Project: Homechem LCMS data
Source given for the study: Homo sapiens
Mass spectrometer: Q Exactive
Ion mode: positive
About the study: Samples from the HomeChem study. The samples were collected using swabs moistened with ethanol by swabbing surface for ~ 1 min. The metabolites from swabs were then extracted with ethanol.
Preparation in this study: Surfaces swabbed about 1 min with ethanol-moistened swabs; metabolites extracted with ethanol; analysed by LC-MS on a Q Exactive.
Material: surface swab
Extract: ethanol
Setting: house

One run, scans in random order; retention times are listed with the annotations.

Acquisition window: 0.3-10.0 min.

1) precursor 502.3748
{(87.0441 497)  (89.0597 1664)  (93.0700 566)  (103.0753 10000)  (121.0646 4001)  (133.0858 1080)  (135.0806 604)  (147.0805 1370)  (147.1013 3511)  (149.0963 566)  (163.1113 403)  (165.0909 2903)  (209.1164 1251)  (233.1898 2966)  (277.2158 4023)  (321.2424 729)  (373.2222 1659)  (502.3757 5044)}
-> C27H52NO7+; most likely C27H48O7 as [M+NH4]+. No structure assigned. Estimated probability 0.93. RT = 6.6 min

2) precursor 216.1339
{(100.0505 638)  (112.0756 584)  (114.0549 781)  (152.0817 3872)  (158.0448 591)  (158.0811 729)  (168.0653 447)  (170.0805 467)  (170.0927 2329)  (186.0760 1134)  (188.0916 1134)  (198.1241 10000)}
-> C9H18N3O3+; most likely C9H17N3O3 as [M+H]+. No structure assigned. Estimated probability 0.77. RT = 0.5 min

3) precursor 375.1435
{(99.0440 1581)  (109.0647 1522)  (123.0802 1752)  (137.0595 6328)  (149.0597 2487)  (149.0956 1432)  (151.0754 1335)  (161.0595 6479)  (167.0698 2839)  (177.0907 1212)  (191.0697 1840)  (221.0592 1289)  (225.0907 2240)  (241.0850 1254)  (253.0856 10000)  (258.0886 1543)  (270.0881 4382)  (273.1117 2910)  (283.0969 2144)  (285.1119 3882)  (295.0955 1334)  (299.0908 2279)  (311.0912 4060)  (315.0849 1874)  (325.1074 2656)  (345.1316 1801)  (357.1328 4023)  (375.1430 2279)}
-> C20H23O7+; most likely C20H22O7 as [M+H]+. No structure assigned. Estimated probability 0.88. RT = 3.2 min

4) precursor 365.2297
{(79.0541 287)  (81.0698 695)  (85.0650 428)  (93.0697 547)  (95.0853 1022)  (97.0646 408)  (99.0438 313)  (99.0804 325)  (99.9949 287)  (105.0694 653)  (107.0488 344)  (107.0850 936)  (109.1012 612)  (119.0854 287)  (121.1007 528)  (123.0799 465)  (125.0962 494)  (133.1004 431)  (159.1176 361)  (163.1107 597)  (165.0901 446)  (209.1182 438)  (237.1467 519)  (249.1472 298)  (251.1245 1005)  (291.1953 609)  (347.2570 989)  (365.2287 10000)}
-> The ion is C19H34NaO5+. Another ion of the same compound would help confirm this. Estimated probability 0.95. RT = 5.9 min

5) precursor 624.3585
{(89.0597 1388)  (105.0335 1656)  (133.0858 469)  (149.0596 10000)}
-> C29H54NO13+; most likely C29H50O13 as [M+NH4]+. No structure assigned. Estimated probability 0.99. RT = 4.0 min.
Ranked candidates for C29H50O13 [M+NH4]+: O=C(OCCOCCOCCOCCOCCOCCOCCOCCOCCOCCOCCO)c1ccccc1 (in silico), p=0.21 | other, p=0.79

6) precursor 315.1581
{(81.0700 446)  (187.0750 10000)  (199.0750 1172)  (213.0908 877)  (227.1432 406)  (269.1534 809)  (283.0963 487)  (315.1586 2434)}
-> The ion is C19H23O4+. Estimated probability 1.00. RT = 4.5 min

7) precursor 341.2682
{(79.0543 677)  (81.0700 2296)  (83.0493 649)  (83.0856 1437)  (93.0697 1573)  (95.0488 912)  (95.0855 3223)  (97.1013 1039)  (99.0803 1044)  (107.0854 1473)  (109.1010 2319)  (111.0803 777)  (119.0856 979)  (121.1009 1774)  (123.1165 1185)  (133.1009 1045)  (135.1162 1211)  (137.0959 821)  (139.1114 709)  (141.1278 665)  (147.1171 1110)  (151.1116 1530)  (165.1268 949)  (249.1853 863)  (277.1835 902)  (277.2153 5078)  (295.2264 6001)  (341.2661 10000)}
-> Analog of FA 18:2 ethyl ester; mass difference +31.9898, +O2. That gives C20H36O4 ([M+H]+). The formula is firmer than the structure. RT = 6.3 min

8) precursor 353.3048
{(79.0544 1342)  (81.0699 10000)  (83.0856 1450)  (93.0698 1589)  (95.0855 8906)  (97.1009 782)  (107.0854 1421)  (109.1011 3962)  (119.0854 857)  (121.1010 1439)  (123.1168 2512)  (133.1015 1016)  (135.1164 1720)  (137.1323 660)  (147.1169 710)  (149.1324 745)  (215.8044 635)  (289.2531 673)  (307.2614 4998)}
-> The ion is C22H41O3+. Estimated probability 0.99. RT = 8.0 min

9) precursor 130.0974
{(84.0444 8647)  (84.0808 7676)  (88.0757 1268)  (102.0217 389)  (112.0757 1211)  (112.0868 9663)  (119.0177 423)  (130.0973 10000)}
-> C5H12N3O+; most likely C5H11N3O as [M+H]+. No structure assigned. Estimated probability 0.77. RT = 0.4 min

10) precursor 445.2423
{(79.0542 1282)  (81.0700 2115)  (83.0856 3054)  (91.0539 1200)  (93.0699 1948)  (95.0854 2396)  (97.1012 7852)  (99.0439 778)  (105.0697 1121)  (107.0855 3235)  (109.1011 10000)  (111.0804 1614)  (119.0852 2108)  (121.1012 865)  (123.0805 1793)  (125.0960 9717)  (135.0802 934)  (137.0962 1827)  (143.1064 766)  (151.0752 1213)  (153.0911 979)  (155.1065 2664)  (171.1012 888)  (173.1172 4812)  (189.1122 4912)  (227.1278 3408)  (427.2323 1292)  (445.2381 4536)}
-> Best ion formula, uncertain: C22H37O9+. Estimated probability 0.88. RT = 4.1 min

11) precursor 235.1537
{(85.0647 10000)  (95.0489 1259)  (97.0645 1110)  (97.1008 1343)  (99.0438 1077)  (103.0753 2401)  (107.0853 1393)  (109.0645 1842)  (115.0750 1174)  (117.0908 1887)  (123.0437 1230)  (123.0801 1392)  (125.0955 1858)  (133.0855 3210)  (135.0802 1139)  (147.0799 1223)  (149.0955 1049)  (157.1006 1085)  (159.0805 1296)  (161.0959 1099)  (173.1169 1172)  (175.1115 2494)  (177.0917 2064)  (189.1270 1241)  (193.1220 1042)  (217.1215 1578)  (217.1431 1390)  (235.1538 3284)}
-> The ion is C11H23O5+. Estimated probability 0.94. RT = 2.7 min

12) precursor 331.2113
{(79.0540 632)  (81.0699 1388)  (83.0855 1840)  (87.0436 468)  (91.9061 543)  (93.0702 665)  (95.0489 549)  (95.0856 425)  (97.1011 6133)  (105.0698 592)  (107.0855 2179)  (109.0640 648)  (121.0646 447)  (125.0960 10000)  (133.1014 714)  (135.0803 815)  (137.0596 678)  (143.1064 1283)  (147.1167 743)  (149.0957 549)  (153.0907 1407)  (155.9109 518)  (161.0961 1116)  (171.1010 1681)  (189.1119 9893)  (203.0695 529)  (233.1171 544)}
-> C17H31O6+; most likely C17H30O6 as [M+H]+. No structure assigned. Estimated probability 0.95. RT = 4.7 min.
Ranked candidates for C17H30O6 [M+H]+: O=C(O)CCCCCCCOC(=O)CCCCCCCC(=O)O (in silico), p=0.10 | other, p=0.90

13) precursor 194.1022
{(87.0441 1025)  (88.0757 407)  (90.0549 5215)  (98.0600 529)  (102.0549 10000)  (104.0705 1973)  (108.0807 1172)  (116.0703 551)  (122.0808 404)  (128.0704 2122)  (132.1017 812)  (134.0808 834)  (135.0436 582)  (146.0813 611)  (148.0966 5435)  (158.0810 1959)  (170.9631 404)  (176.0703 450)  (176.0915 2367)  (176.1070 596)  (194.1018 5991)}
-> C7H16NO5+; most likely C7H15NO5 as [M+H]+. No structure assigned. Estimated probability 0.99. RT = 0.4 min
